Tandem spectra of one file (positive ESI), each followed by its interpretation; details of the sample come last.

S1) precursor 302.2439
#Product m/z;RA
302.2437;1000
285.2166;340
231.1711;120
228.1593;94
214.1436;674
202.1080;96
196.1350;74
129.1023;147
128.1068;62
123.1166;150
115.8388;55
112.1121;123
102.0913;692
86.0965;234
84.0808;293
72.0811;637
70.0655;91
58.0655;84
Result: Likely formula C15H31N3O3 ([M+H]+, ion C15H32N3O3+). Confidence 0.91. Retention time: 33 s.
Chance of each structure for C15H31N3O3 [M+H]+: NCCCCNCCCNC(=O)CCCCCCC(=O)O (in silico): 0.17 | NCCCNCCCCNC(=O)CCCCCCC(=O)O (in silico): 0.03 | something else: 0.80
Peak formulas, by exact mass: m/z 302.2437 precursor | m/z 285.2166 C15H29N2O3+ (NH3 lost) | m/z 231.1711 C11H23N2O3+ (C4H9N lost) | m/z 228.1593 C12H22NO3+ (C3H10N2 lost) | m/z 214.1436 C11H20NO3+ (C4H12N2 lost) | m/z 129.1023 C6H13N2O+ (C9H19NO2 lost) | m/z 128.1068 C7H14NO+ (C8H18N2O2 lost) | m/z 123.1166 C9H15+ (C6H17N3O3 lost) | m/z 112.1121 C7H14N+ (C8H18N2O3 lost) | m/z 102.0913 C5H12NO+ | m/z 86.0965 C5H12N+ | m/z 84.0808 C5H10N+ | m/z 72.0811 C4H10N+ | m/z 70.0655 C4H8N+ | m/z 58.0655 C3H8N+

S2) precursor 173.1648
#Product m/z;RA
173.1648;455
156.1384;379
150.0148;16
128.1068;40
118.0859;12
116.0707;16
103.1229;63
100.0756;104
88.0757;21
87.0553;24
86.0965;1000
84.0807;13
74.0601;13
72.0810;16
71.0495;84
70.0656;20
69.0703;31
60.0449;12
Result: Likely formula C9H20N2O ([M+H]+, ion C9H21N2O+). Likely class: Carboximidic acids and derivatives. Confidence 0.99. Retention time: 29 s.
Chance of each structure for C9H20N2O [M+H]+: N-(5-aminopentyl)butanamide, CCCC(=O)NCCCCCN (in silico): 0.11 | N-(5-aminopentyl)-2-methylpropanamide, CC(C)C(=O)NCCCCCN: 0.05 | something else: 0.84
Peak formulas, by exact mass: m/z 173.1648 precursor | m/z 156.1384 C9H18NO+ (NH3 lost) | m/z 103.1229 C5H15N2+ (C4H6O lost) | m/z 100.0756 C5H10NO+ (C4H11N lost) | m/z 86.0965 C5H12N+ (C4H9NO lost) | m/z 71.0495 C4H7O+ (C5H14N2 lost)

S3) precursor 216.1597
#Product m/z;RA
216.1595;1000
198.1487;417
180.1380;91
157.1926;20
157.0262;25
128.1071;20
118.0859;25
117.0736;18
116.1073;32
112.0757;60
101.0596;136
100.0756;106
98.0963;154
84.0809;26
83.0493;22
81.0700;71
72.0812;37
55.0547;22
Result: Likely formula C11H21NO3 ([M+H]+, ion C11H22NO3+). Confidence 0.96. Retention time: 36 s.
Peak formulas, by exact mass: m/z 216.1595 precursor | m/z 198.1487 C11H20NO2+ (H2O lost) | m/z 180.1380 C11H18NO+ (2 H2O lost) | m/z 128.1071 C7H14NO+ (C4H8O2 lost) | m/z 118.0859 C5H12NO2+ (C6H10O lost) | m/z 116.1073 C6H14NO+ (C5H8O2 lost) | m/z 112.0757 C6H10NO+ (C5H12O2 lost) | m/z 101.0596 C5H9O2+ (C6H13NO lost) | m/z 100.0756 C5H10NO+ (C6H12O2 lost) | m/z 98.0963 C6H12N+ (C5H10O3 lost) | m/z 84.0809 C5H10N+ (C6H12O3 lost) | m/z 83.0493 C5H7O+ (C6H15NO2 lost) | m/z 81.0700 C6H9+ (C5H13NO3 lost) | m/z 72.0812 C4H10N+ (C7H12O3 lost) | m/z 55.0547 C4H7+ (C7H15NO3 lost)

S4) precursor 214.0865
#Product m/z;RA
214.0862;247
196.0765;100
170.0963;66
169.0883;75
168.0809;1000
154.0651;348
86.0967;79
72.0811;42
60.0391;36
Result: Likely formula C13H11NO2 ([M+H]+, ion C13H12NO2+). Confidence 0.72. Retention time: 114 s.
Peak formulas, by exact mass: m/z 214.0862 precursor | m/z 196.0765 C13H10NO+ (H2O lost) | m/z 170.0963 C12H12N+ (CO2 lost) | m/z 168.0809 C12H10N+ (CH2O2 lost) | m/z 154.0651 C11H8N+ (C2H4O2 lost)

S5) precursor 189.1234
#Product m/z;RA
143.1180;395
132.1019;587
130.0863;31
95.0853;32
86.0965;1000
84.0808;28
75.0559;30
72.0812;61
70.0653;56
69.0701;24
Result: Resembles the [M+H]+ spectrum of Gly-Val (CC(C)C(NC(=O)CN)C(=O)O, m/z 175.1077); the precursor differs by +CH2. So [M+H]+ of C8H16N2O3. Suggests one more CH2 (methylated form or homolog). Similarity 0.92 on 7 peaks. Retention time: 36 s.
Peak formulas, by exact mass: m/z 143.1180 C7H15N2O+ (CH2O2 lost) | m/z 132.1019 C6H14NO2+ (C2H3NO lost) | m/z 130.0863 C6H12NO2+ (C2H5NO lost) | m/z 86.0965 C5H12N+ (C3H5NO3 lost) | m/z 84.0808 C5H10N+ (C3H7NO3 lost) | m/z 72.0812 C4H10N+ (C4H7NO3 lost) | m/z 70.0653 C4H8N+ (C4H9NO3 lost) | m/z 69.0701 C5H9+ (C3H8N2O3 lost)

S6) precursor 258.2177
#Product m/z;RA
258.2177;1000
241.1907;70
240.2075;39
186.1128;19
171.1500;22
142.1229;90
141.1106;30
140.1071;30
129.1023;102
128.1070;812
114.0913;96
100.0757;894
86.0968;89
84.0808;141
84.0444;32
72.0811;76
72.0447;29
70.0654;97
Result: Likely formula C13H27N3O2 ([M+H]+, ion C13H28N3O2+). Confidence 0.86. Retention time: 28 s.
Chance of each structure for C13H27N3O2 [M+H]+: CCCC(=O)NCCCCNCCCNC(C)=O (in silico): 0.12 | CCCC(=O)NCCCNCCCCNC(C)=O (in silico): 0.07 | something else: 0.81
Peak formulas, by exact mass: m/z 258.2177 precursor | m/z 241.1907 C13H25N2O2+ (NH3 lost) | m/z 240.2075 C13H26N3O+ (H2O lost) | m/z 142.1229 C8H16NO+ (C5H12N2O lost) | m/z 129.1023 C6H13N2O+ (C7H15NO lost) | m/z 128.1070 C7H14NO+ (C6H14N2O lost) | m/z 114.0913 C6H12NO+ (C7H16N2O lost) | m/z 100.0757 C5H10NO+ (C8H18N2O lost) | m/z 86.0968 C5H12N+ (C8H16N2O2 lost) | m/z 84.0808 C5H10N+ (C8H18N2O2 lost) | m/z 72.0811 C4H10N+ (C9H18N2O2 lost) | m/z 70.0654 C4H8N+ (C9H20N2O2 lost)

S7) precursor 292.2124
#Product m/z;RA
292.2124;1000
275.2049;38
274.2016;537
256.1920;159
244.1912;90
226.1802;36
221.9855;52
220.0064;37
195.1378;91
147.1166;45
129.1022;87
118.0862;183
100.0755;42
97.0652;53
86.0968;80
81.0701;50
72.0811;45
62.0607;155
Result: Likely formula C14H29NO5 ([M+H]+, ion C14H30NO5+). Confidence 0.84. Retention time: 140 s.
Peak formulas, by exact mass: m/z 292.2124 precursor | m/z 274.2016 C14H28NO4+ (H2O lost) | m/z 244.1912 C13H26NO3+ (CH4O2 lost) | m/z 226.1802 C13H24NO2+ (CH6O3 lost) | m/z 195.1378 C12H19O2+ (C2H11NO3 lost) | m/z 147.1166 C11H15+ (C3H15NO5 lost) | m/z 118.0862 C5H12NO2+ (C9H18O3 lost) | m/z 100.0755 C5H10NO+ (C9H20O4 lost) | m/z 97.0652 C6H9O+ (C8H21NO4 lost) | m/z 86.0968 C5H12N+ | m/z 81.0701 C6H9+ | m/z 72.0811 C4H10N+ | m/z 62.0607 C2H8NO+

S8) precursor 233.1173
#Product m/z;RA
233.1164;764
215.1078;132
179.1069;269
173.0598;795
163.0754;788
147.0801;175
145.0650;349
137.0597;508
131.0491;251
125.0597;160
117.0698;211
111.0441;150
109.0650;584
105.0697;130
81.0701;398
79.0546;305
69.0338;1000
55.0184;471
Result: Ion formula C14H17O3+; adduct and structure open. Confidence 0.99. Retention time: 66 s.
Peak formulas, by exact mass: m/z 233.1164 precursor | m/z 179.1069 C11H15O2+ (C3H2O lost) | m/z 173.0598 C11H9O2+ (C3H8O lost) | m/z 163.0754 C10H11O2+ (C4H6O lost) | m/z 147.0801 C10H11O+ (C4H6O2 lost) | m/z 145.0650 C10H9O+ (C4H8O2 lost) | m/z 137.0597 C8H9O2+ (C6H8O lost) | m/z 131.0491 C9H7O+ (C5H10O2 lost) | m/z 125.0597 C7H9O2+ (C7H8O lost) | m/z 117.0698 C9H9+ (C5H8O3 lost) | m/z 111.0441 C6H7O2+ (C8H10O lost) | m/z 109.0650 C7H9O+ (C7H8O2 lost) | m/z 105.0697 C8H9+ (C6H8O3 lost) | m/z 81.0701 C6H9+ (C8H8O3 lost) | m/z 79.0546 C6H7+ (C8H10O3 lost) | m/z 69.0338 C4H5O+ (C10H12O2 lost) | m/z 55.0184 C3H3O+ (C11H14O2 lost)

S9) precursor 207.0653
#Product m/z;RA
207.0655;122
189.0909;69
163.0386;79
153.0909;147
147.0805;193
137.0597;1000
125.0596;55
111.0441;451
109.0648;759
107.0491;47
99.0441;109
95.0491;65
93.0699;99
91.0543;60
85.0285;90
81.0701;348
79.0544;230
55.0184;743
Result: Ion formula C11H11O4+; adduct and structure open. Confidence 0.99. Retention time: 48 s.
Peak formulas, by exact mass: m/z 207.0655 precursor | m/z 163.0386 C9H7O3+ (C2H4O lost) | m/z 137.0597 C8H9O2+ (C3H2O2 lost) | m/z 125.0596 C7H9O2+ (C4H2O2 lost) | m/z 111.0441 C6H7O2+ (C5H4O2 lost) | m/z 109.0648 C7H9O+ (C4H2O3 lost) | m/z 107.0491 C7H7O+ (C4H4O3 lost) | m/z 99.0441 C5H7O2+ (C6H4O2 lost) | m/z 95.0491 C6H7O+ (C5H4O3 lost) | m/z 93.0699 C7H9+ (C4H2O4 lost) | m/z 91.0543 C7H7+ (C4H4O4 lost) | m/z 85.0285 C4H5O2+ (C7H6O2 lost) | m/z 79.0544 C6H7+ (C5H4O4 lost) | m/z 55.0184 C3H3O+ (C8H8O3 lost)

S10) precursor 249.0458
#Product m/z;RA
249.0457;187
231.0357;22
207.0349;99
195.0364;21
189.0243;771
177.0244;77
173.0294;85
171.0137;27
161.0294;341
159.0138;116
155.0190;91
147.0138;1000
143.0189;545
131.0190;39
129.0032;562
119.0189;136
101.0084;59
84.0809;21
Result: No annotation. Retention time: 19 s.

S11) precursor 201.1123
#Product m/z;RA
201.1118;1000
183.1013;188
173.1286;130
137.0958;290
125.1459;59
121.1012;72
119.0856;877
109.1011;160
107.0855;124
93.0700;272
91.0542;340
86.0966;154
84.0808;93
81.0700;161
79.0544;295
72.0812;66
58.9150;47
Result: Level 4: C10H17O4+. Retention time: 40 s.
Peak formulas, by exact mass: m/z 201.1118 precursor | m/z 183.1013 C10H15O3+ (H2O lost) | m/z 137.0958 C9H13O+ (CH2O2 + H2O lost) | m/z 119.0856 C9H11+ (CH6O4 lost) | m/z 109.1011 C8H13+ (C2H4O4 lost) | m/z 107.0855 C8H11+ (C2H6O4 lost) | m/z 93.0700 C7H9+ (C3H8O4 lost) | m/z 91.0542 C7H7+ (C3H10O4 lost) | m/z 81.0700 C6H9+ (C4H8O4 lost) | m/z 79.0544 C6H7+ (C4H10O4 lost)

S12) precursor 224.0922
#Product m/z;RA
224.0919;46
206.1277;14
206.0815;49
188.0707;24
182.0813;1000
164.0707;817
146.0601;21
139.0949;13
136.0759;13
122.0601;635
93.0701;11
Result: Likely formula C11H13NO4 ([M+H]+, ion C11H14NO4+). Likely class: Phenylpropanoic acids. Confidence 0.98. Retention time: 139 s.
Chance of each structure for C11H13NO4 [M+H]+: 3-(3-acetamido-4-hydroxyphenyl)propanoic acid, CC(=O)Nc1cc(CCC(=O)O)ccc1O: 0.26 | something else: 0.74
Peak formulas, by exact mass: m/z 224.0919 precursor | m/z 206.0815 C11H12NO3+ (H2O lost) | m/z 182.0813 C9H12NO3+ (C2H2O lost) | m/z 164.0707 C9H10NO2+ (C2H4O2 lost) | m/z 122.0601 C7H8NO+ (C4H6O3 lost)

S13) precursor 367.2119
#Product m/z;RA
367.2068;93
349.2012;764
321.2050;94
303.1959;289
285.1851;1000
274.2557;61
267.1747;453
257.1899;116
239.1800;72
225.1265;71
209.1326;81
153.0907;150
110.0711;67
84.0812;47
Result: Likely formula C20H30O6 ([M+H]+, ion C20H31O6+). Confidence 0.88. Retention time: 34 s.
Peak formulas, by exact mass: m/z 349.2012 C20H29O5+ (H2O lost) | m/z 303.1959 C19H27O3+ (CH2O2 + H2O lost) | m/z 285.1851 C19H25O2+ (CH6O4 lost) | m/z 267.1747 C19H23O+ (CH8O5 lost) | m/z 257.1899 C18H25O+ (C2H6O5 lost) | m/z 239.1800 C18H23+ (C2H8O6 lost) | m/z 153.0907 C9H13O2+

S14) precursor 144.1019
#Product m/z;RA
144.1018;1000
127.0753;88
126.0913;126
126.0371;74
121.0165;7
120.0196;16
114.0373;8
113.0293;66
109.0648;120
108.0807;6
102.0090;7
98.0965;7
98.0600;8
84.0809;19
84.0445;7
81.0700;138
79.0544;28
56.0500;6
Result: Ion formula C7H14NO2+; adduct and structure open. Confidence 0.97. Retention time: 16 s.
Peak formulas, by exact mass: m/z 144.1018 precursor | m/z 127.0753 C7H11O2+ (NH3 lost) | m/z 126.0913 C7H12NO+ (H2O lost) | m/z 109.0648 C7H9O+ (H2O + NH3 lost) | m/z 108.0807 C7H10N+ (2 H2O lost) | m/z 98.0965 C6H12N+ (CH2O2 lost) | m/z 98.0600 C5H8NO+ (C2H6O lost) | m/z 84.0809 C5H10N+ (C2H4O2 lost) | m/z 84.0445 C4H6NO+ (C3H8O lost) | m/z 81.0700 C6H9+ (CH5NO2 lost) | m/z 79.0544 C6H7+ (CH7NO2 lost) | m/z 56.0500 C3H6N+ (C4H8O2 lost)

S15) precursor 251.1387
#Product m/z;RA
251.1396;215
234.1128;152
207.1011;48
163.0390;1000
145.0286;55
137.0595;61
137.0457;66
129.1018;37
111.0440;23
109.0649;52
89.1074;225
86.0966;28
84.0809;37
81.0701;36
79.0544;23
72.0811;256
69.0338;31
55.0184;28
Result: Tentative: Caffeoyl putrescin (C13H18N2O3, [M+H]+), NCCCCNC(=O)C=Cc1ccc(O)c(O)c1, or a close isomer. Class: Phenylpropanoids and polyketides / Cinnamic acids and derivatives. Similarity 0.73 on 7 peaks. Retention time: 36 s.
Peak formulas, by exact mass: m/z 251.1396 precursor | m/z 234.1128 C13H16NO3+ (NH3 lost) | m/z 163.0390 C9H7O3+ (C4H12N2 lost) | m/z 89.1074 C4H13N2+ (C9H6O3 lost) | m/z 79.0544 C6H7+ (C7H12N2O3 lost) | m/z 72.0811 C4H10N+ (C9H9NO3 lost)

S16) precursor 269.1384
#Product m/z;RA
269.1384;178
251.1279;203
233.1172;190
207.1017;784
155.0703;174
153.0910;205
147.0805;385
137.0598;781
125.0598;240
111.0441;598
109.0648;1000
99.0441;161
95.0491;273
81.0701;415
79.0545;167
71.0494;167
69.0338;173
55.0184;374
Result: Ion formula C14H21O5+; adduct and structure open. Confidence 0.97. Retention time: 63 s.
Peak formulas, by exact mass: m/z 269.1384 precursor | m/z 251.1279 C14H19O4+ (H2O lost) | m/z 233.1172 C14H17O3+ (2 H2O lost) | m/z 207.1017 C12H15O3+ (C2H6O2 lost) | m/z 155.0703 C8H11O3+ (C6H10O2 lost) | m/z 153.0910 C9H13O2+ (C5H8O3 lost) | m/z 147.0805 C10H11O+ (C4H10O4 lost) | m/z 137.0598 C8H9O2+ (C6H12O3 lost) | m/z 125.0598 C7H9O2+ (C7H12O3 lost) | m/z 111.0441 C6H7O2+ (C8H14O3 lost) | m/z 109.0648 C7H9O+ (C7H12O4 lost) | m/z 99.0441 C5H7O2+ (C9H14O3 lost) | m/z 95.0491 C6H7O+ (C8H14O4 lost) | m/z 81.0701 C6H9+ (C8H12O5 lost) | m/z 79.0545 C6H7+ (C8H14O5 lost) | m/z 71.0494 C4H7O+ (C10H14O4 lost) | m/z 69.0338 C4H5O+ | m/z 55.0184 C3H3O+

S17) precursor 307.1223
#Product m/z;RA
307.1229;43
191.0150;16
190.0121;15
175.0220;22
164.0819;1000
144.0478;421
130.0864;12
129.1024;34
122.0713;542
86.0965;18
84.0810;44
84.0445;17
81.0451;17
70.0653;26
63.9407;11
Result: Likely formula C14H19N4O2S ([M]+, ion C14H19N4O2S+). Likely class: Diazines. Confidence 0.98. Retention time: 26 s.
Chance of each structure for C14H19N4O2S [M]+: CC(=O)Nc1nc(C)ncc1C[n+]1csc(CCO)c1C (in silico): 0.20 | CC(=O)OCCc1sc[n+](Cc2cnc(C)nc2N)c1C: 0.09 | CC(=O)Nc1ccc(C[n+]2csc(CCO)c2C)c(N)n1: 0.03 | something else: 0.68
Peak formulas, by exact mass: m/z 307.1229 precursor | m/z 164.0819 C8H10N3O+ (C6H9NOS lost) | m/z 144.0478 C6H10NOS+ (C8H9N3O lost) | m/z 122.0713 C6H8N3+ (C8H11NO2S lost) | m/z 84.0810 C5H10N+

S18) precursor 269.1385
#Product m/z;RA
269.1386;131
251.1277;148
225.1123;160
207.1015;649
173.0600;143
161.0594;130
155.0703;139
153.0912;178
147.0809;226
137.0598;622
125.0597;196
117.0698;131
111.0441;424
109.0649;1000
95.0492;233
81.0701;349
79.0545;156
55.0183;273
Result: Ion formula C14H21O5+; adduct and structure open. Confidence 0.97. Retention time: 40 s.
Peak formulas, by exact mass: m/z 269.1386 precursor | m/z 251.1277 C14H19O4+ (H2O lost) | m/z 225.1123 C12H17O4+ (C2H4O lost) | m/z 207.1015 C12H15O3+ (C2H6O2 lost) | m/z 173.0600 C11H9O2+ (C3H12O3 lost) | m/z 155.0703 C8H11O3+ (C6H10O2 lost) | m/z 153.0912 C9H13O2+ (C5H8O3 lost) | m/z 147.0809 C10H11O+ (C4H10O4 lost) | m/z 137.0598 C8H9O2+ (C6H12O3 lost) | m/z 125.0597 C7H9O2+ (C7H12O3 lost) | m/z 117.0698 C9H9+ (C5H12O5 lost) | m/z 111.0441 C6H7O2+ (C8H14O3 lost) | m/z 109.0649 C7H9O+ (C7H12O4 lost) | m/z 95.0492 C6H7O+ (C8H14O4 lost) | m/z 81.0701 C6H9+ (C8H12O5 lost) | m/z 79.0545 C6H7+ (C8H14O5 lost) | m/z 55.0183 C3H3O+

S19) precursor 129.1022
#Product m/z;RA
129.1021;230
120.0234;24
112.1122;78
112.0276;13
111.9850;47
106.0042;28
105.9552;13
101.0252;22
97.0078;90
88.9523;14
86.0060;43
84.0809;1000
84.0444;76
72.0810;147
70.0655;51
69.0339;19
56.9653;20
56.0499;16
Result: Ion formula C6H13N2O+; adduct and structure open. Confidence 0.99. Retention time: 31 s.
Peak formulas, by exact mass: m/z 129.1021 precursor | m/z 84.0809 C5H10N+ (CH3NO lost) | m/z 84.0444 C4H6NO+ (C2H7N lost) | m/z 72.0810 C4H10N+ (C2H3NO lost) | m/z 70.0655 C4H8N+ (C2H5NO lost)

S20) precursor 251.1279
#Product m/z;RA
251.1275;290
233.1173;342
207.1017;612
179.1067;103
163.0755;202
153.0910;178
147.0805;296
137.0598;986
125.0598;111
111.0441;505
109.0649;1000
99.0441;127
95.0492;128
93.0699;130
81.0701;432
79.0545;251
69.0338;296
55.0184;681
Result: Ion formula C14H19O4+; adduct and structure open. Confidence 1.00. Retention time: 62 s.
Peak formulas, by exact mass: m/z 251.1275 precursor | m/z 233.1173 C14H17O3+ (H2O lost) | m/z 207.1017 C12H15O3+ (C2H4O lost) | m/z 179.1067 C11H15O2+ (C3H4O2 lost) | m/z 163.0755 C10H11O2+ (C4H8O2 lost) | m/z 153.0910 C9H13O2+ (C5H6O2 lost) | m/z 147.0805 C10H11O+ (C4H8O3 lost) | m/z 137.0598 C8H9O2+ (C6H10O2 lost) | m/z 125.0598 C7H9O2+ (C7H10O2 lost) | m/z 111.0441 C6H7O2+ (C8H12O2 lost) | m/z 109.0649 C7H9O+ (C7H10O3 lost) | m/z 99.0441 C5H7O2+ (C9H12O2 lost) | m/z 95.0492 C6H7O+ (C8H12O3 lost) | m/z 93.0699 C7H9+ (C7H10O4 lost) | m/z 81.0701 C6H9+ (C8H10O4 lost) | m/z 79.0545 C6H7+ (C8H12O4 lost) | m/z 69.0338 C4H5O+ (C10H14O3 lost) | m/z 55.0184 C3H3O+ (C11H16O3 lost)

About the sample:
Source given for the study: environmental samples
Mass spectrometer: Q Exactive
Preparation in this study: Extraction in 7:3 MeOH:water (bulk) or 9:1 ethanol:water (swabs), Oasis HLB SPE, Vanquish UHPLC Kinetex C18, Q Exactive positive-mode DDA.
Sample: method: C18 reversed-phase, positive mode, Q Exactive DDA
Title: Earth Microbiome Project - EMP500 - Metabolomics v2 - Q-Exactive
